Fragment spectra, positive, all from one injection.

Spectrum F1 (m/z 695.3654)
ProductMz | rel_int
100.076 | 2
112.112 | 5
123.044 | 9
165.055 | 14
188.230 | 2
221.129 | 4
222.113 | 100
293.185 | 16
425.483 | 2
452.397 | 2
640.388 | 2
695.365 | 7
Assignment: Composition C37H51N4O9+; not identified further. Likely class: Phenols. (p = 0.99). Observed at 179 s.
Peak assignments: 112.112 = C7H14N+ | 123.044 = C7H7O2+ | 165.055 = C9H9O3+ | 222.113 = C12H16NO3+ | 293.185 = C16H25N2O3+ | 695.365 = C37H51N4O9+ (precursor)

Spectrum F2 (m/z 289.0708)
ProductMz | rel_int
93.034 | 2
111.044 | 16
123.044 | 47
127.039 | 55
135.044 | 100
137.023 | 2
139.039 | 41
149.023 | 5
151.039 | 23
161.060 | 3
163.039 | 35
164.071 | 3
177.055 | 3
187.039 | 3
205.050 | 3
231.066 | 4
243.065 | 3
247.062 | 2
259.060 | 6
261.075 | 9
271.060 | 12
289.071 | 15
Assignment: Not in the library, but it fragments like Dihydrodaidzein (O=C1c2ccc(O)cc2OCC1c1ccc(O)cc1) offset by +31.9898 = +O2. Likely C15H12O6, observed as [M+H]+. The scaffold is a hypothesis. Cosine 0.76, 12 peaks. Observed at 180 s.
Peak assignments: 111.044 = C6H7O2+ | 123.044 = C7H7O2+ | 127.039 = C6H7O3+ | 135.044 = C8H7O2+ | 137.023 = C7H5O3+ | 139.039 = C7H7O3+ | 151.039 = C8H7O3+ | 163.039 = C9H7O3+ | 231.066 = C13H11O4+ (loss of C2H2O2) | 243.065 = C14H11O4+ (loss of CH2O2) | 259.060 = C14H11O5+ (loss of CH2O) | 261.075 = C14H13O5+ (loss of CO) | 271.060 = C15H11O5+ (loss of H2O) | 289.071 = C15H13O6+ (precursor)

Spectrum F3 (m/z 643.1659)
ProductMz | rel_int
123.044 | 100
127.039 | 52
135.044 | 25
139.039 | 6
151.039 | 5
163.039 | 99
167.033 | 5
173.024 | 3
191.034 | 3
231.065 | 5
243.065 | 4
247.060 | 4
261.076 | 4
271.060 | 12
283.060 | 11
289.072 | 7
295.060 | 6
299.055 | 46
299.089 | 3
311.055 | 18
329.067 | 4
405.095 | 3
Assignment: Composition C31H31O15+; not identified further. (p = 0.99). Observed at 181 s.
Peak assignments: 123.044 = C7H7O2+ | 127.039 = C6H7O3+ | 135.044 = C8H7O2+ | 139.039 = C7H7O3+ | 151.039 = C8H7O3+ | 163.039 = C9H7O3+ | 167.033 = C8H7O4+ | 231.065 = C13H11O4+ | 247.060 = C13H11O5+ | 261.076 = C14H13O5+ | 271.060 = C15H11O5+ | 283.060 = C16H11O5+ | 289.072 = C15H13O6+ | 295.060 = C17H11O5+ | 299.055 = C16H11O6+ | 311.055 = C17H11O6+

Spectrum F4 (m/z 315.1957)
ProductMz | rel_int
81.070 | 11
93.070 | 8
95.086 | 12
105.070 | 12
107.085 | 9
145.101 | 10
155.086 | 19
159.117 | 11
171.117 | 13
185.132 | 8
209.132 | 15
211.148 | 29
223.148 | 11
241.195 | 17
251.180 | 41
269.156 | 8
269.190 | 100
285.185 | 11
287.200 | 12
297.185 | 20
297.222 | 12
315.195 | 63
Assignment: Level 3: related to the [M+H]+ ion of 7beta,18-Dihydroxykaurenolide, C=C1CC23CC1CCC2C1(C)CCCC2(CO)C(=O)OC(C21)C3O, with -H2O (-18.0106 Da). Ion formula C20H27O3+. Treat the relationship as a lead only. Observed at 183 s.
Peak assignments: 81.070 = C6H9+ | 93.070 = C7H9+ | 95.086 = C7H11+ | 105.070 = C8H9+ | 107.085 = C8H11+ | 145.101 = C11H13+ | 155.086 = C12H11+ | 159.117 = C12H15+ | 171.117 = C13H15+ | 185.132 = C14H17+ | 209.132 = C16H17+ | 211.148 = C16H19+ | 223.148 = C17H19+ (loss of C3H8O3) | 241.195 = C18H25+ (loss of C2H2O3) | 251.180 = C19H23+ (loss of CH2O2 + H2O) | 269.190 = C19H25O+ (loss of CH2O2) | 287.200 = C19H27O2+ (loss of CO) | 297.185 = C20H25O2+ (loss of H2O) | 315.195 = C20H27O3+ (precursor)

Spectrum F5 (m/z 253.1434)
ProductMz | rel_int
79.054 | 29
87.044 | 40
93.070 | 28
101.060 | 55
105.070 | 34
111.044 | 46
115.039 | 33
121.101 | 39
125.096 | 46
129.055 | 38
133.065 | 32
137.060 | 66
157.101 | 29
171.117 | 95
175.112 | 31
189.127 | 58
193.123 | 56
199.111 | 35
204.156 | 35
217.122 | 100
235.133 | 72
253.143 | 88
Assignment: Composition C14H21O4+; not identified further. (p = 1.00). Observed at 185 s.
Peak assignments: 79.054 = C6H7+ | 87.044 = C4H7O2+ | 93.070 = C7H9+ | 101.060 = C5H9O2+ | 105.070 = C8H9+ | 111.044 = C6H7O2+ | 115.039 = C5H7O3+ | 125.096 = C8H13O+ | 129.055 = C6H9O3+ | 133.065 = C9H9O+ | 137.060 = C8H9O2+ | 157.101 = C12H13+ (loss of C2H8O4) | 171.117 = C13H15+ (loss of CH6O4) | 175.112 = C12H15O+ (loss of C2H6O3) | 189.127 = C13H17O+ (loss of CH2O2 + H2O) | 193.123 = C12H17O2+ (loss of C2H4O2) | 199.111 = C14H15O+ (loss of 3 H2O) | 217.122 = C14H17O2+ (loss of 2 H2O) | 235.133 = C14H19O3+ (loss of H2O) | 253.143 = C14H21O4+ (precursor)

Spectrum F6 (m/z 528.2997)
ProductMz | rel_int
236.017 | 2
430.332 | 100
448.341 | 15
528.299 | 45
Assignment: Composition C27H46NO7S+; not identified further. Likely class: Steroids and steroid derivatives. (p = 0.92). Observed at 186 s.
Peak assignments: 430.332 = C27H44NO3+ (loss of H2O4S) | 448.341 = C27H46NO4+ (loss of SO3) | 528.299 = C27H46NO7S+ (precursor)

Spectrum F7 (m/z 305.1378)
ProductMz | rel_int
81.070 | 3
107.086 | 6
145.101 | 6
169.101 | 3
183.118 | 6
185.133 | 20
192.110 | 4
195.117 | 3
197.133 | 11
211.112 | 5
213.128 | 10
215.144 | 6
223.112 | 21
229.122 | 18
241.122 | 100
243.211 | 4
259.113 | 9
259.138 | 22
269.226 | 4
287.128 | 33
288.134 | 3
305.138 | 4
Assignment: Composition C17H21O5+; not identified further. (p = 1.00). Observed at 194 s.
Peak assignments: 107.086 = C8H11+ | 145.101 = C11H13+ | 183.118 = C14H15+ | 185.133 = C14H17+ | 197.133 = C15H17+ | 211.112 = C15H15O+ (loss of C2H6O4) | 213.128 = C15H17O+ (loss of C2H4O4) | 215.144 = C15H19O+ (loss of C2H2O4) | 223.112 = C16H15O+ (loss of CH6O4) | 229.122 = C15H17O2+ (loss of C2H4O3) | 241.122 = C16H17O2+ (loss of CH2O2 + H2O) | 287.128 = C17H19O4+ (loss of H2O) | 305.138 = C17H21O5+ (precursor)

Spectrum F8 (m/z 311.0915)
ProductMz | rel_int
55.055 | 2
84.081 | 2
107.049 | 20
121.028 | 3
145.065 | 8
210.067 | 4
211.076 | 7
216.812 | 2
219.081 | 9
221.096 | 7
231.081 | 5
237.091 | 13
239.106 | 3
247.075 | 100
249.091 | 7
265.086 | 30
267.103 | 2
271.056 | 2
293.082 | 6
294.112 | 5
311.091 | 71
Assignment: Likely formula C18H14O5 ([M+H]+, ion C18H15O5+). (p = 0.96). Observed at 196 s.
Peak assignments: 107.049 = C7H7O+ | 145.065 = C10H9O+ | 211.076 = C14H11O2+ | 219.081 = C16H11O+ (loss of C2H4O4) | 221.096 = C16H13O+ (loss of C2H2O4) | 231.081 = C17H11O+ (loss of CH4O4) | 237.091 = C16H13O2+ (loss of C2H2O3) | 247.075 = C17H11O2+ (loss of CH2O2 + H2O) | 249.091 = C17H13O2+ (loss of CH2O3) | 265.086 = C17H13O3+ (loss of CH2O2) | 311.091 = C18H15O5+ (precursor)

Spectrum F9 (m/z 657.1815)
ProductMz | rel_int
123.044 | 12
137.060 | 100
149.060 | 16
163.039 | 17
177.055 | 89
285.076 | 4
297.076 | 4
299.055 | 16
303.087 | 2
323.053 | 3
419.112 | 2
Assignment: Composition C32H33O15+; not identified further. (p = 0.96). Observed at 196 s.
Peak assignments: 123.044 = C7H7O2+ | 137.060 = C8H9O2+ | 149.060 = C9H9O2+ | 163.039 = C9H7O3+ | 177.055 = C10H9O3+ | 285.076 = C16H13O5+ | 297.076 = C17H13O5+ | 299.055 = C16H11O6+

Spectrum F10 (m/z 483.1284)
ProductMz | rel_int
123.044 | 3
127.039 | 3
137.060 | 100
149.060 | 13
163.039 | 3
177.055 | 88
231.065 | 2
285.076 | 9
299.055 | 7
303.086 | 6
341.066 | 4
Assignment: Likely formula C25H22O10 ([M+H]+, ion C25H23O10+). (p = 0.96). Observed at 197 s.
Peak assignments: 137.060 = C8H9O2+ | 149.060 = C9H9O2+ | 177.055 = C10H9O3+ | 285.076 = C16H13O5+ | 299.055 = C16H11O6+ | 303.086 = C16H15O6+

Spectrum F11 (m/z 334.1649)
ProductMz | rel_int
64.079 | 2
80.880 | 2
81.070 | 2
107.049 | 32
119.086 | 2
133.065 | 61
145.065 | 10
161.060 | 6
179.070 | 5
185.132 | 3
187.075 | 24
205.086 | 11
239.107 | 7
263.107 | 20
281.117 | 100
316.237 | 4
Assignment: Composition C18H24NO5+; not identified further. (p = 1.00). Observed at 198 s.
Peak assignments: 107.049 = C7H7O+ | 133.065 = C9H9O+ | 145.065 = C10H9O+ | 161.060 = C10H9O2+ | 179.070 = C10H11O3+ | 187.075 = C12H11O2+ | 205.086 = C12H13O3+ | 239.107 = C16H15O2+ (loss of C2H9NO3) | 263.107 = C18H15O2+ (loss of H9NO3) | 281.117 = C18H17O3+ (loss of 2 H2O + NH3)

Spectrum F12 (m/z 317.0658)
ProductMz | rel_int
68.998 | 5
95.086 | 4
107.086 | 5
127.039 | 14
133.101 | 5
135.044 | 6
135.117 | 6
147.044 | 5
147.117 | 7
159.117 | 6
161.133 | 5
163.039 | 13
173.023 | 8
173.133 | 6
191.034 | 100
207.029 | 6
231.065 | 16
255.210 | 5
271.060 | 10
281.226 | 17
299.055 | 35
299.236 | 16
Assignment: Composition C16H13O7+; not identified further. (p = 1.00). Observed at 199 s.
Peak assignments: 68.998 = C3HO2+ | 127.039 = C6H7O3+ | 135.044 = C8H7O2+ | 147.044 = C9H7O2+ | 163.039 = C9H7O3+ | 191.034 = C10H7O4+ | 207.029 = C10H7O5+ | 231.065 = C13H11O4+ (loss of C3H2O3) | 271.060 = C15H11O5+ (loss of CH2O2) | 299.055 = C16H11O6+ (loss of H2O)

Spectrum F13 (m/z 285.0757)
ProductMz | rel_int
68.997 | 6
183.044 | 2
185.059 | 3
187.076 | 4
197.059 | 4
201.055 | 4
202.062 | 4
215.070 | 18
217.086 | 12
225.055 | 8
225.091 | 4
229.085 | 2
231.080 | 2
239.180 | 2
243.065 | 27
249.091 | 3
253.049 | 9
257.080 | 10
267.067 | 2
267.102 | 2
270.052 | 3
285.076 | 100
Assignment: Likely formula C16H12O5 ([M+H]+, ion C16H13O5+). (p = 0.88). Observed at 200 s.
Peak assignments: 68.997 = C3HO2+ | 183.044 = C12H7O2+ | 185.059 = C12H9O2+ | 187.076 = C12H11O2+ (loss of C4H2O3) | 197.059 = C13H9O2+ (loss of C3H4O3) | 201.055 = C12H9O3+ (loss of C4H4O2) | 202.062 = C12H10O3+• | 215.070 = C13H11O3+ (loss of C3H2O2) | 225.055 = C14H9O3+ (loss of C2H4O2) | 243.065 = C14H11O4+ (loss of C2H2O) | 253.049 = C15H9O4+ (loss of CH4O) | 257.080 = C15H13O4+ (loss of CO) | 285.076 = C16H13O5+ (precursor)

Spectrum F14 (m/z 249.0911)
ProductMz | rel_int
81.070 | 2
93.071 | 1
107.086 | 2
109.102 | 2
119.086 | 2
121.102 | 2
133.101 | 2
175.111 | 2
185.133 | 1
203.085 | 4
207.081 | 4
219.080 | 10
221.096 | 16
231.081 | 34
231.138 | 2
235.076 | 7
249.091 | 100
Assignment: Composition C17H13O2+; not identified further. (p = 1.00). Observed at 202 s.
Peak assignments: 203.085 = C16H11+ (loss of CH2O2) | 207.081 = C15H11O+ (loss of C2H2O) | 219.080 = C16H11O+ (loss of CH2O) | 221.096 = C16H13O+ (loss of CO) | 231.081 = C17H11O+ (loss of H2O) | 235.076 = C16H11O2+ (loss of CH2) | 249.091 = C17H13O2+ (precursor)

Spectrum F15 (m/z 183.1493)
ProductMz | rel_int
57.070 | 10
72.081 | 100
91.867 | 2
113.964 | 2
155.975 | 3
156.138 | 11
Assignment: Likely formula C10H18N2O ([M+H]+, ion C10H19N2O+). (p = 0.96). Observed at 203 s.
Peak assignments: 57.070 = C4H9+ | 72.081 = C4H10N+ | 156.138 = C9H18NO+ (loss of HCN)

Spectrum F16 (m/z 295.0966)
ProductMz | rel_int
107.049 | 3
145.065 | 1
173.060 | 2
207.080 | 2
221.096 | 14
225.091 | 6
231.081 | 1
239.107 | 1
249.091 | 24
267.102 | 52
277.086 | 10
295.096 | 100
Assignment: Composition C18H15O4+; not identified further. (p = 1.00). Observed at 207 s.
Peak assignments: 107.049 = C7H7O+ | 207.080 = C15H11O+ (loss of C3H4O3) | 221.096 = C16H13O+ (loss of C2H2O3) | 225.091 = C15H13O2+ (loss of C3H2O2) | 249.091 = C17H13O2+ (loss of CH2O2) | 267.102 = C17H15O3+ (loss of CO) | 277.086 = C18H13O3+ (loss of H2O) | 295.096 = C18H15O4+ (precursor)

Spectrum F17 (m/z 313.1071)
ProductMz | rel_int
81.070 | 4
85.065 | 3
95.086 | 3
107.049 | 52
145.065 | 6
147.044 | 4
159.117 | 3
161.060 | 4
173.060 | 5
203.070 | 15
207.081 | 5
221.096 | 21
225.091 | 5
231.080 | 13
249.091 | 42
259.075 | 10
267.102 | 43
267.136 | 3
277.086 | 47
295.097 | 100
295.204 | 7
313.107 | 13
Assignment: Composition C18H17O5+; not identified further. (p = 1.00). Observed at 208 s.
Peak assignments: 81.070 = C6H9+ | 107.049 = C7H7O+ | 145.065 = C10H9O+ | 173.060 = C11H9O2+ | 203.070 = C12H11O3+ | 207.081 = C15H11O+ | 221.096 = C16H13O+ (loss of C2H4O4) | 225.091 = C15H13O2+ (loss of C3H4O3) | 231.080 = C17H11O+ (loss of CH6O4) | 249.091 = C17H13O2+ (loss of CH2O2 + H2O) | 259.075 = C18H11O2+ (loss of 3 H2O) | 267.102 = C17H15O3+ (loss of CH2O2) | 277.086 = C18H13O3+ (loss of 2 H2O) | 295.097 = C18H15O4+ (loss of H2O) | 313.107 = C18H17O5+ (precursor)

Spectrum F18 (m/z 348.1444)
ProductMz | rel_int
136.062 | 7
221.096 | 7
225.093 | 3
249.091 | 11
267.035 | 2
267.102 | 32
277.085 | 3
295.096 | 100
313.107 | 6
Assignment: Composition C18H22NO6+; not identified further. (p = 0.99). Observed at 208 s.
Peak assignments: 221.096 = C16H13O+ | 249.091 = C17H13O2+ (loss of CH9NO4) | 267.102 = C17H15O3+ (loss of CH7NO3) | 295.096 = C18H15O4+ (loss of 2 H2O + NH3) | 313.107 = C18H17O5+ (loss of H2O + NH3)

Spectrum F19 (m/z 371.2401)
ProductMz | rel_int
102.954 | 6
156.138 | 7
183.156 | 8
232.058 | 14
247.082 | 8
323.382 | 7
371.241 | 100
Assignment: Unassigned. Observed at 210 s.

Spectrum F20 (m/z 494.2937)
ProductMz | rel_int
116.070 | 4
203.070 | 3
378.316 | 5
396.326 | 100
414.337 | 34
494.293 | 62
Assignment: Composition C27H44NO5S+; not identified further. Likely class: Steroids and steroid derivatives. (p = 0.94). Observed at 211 s.
Peak assignments: 116.070 = C5H10NO2+ | 396.326 = C27H42NO+ (loss of H2O4S) | 414.337 = C27H44NO2+ (loss of SO3) | 494.293 = C27H44NO5S+ (precursor)

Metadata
Source given for the study: environmental samples
Mass spectrometer: Q Exactive
Study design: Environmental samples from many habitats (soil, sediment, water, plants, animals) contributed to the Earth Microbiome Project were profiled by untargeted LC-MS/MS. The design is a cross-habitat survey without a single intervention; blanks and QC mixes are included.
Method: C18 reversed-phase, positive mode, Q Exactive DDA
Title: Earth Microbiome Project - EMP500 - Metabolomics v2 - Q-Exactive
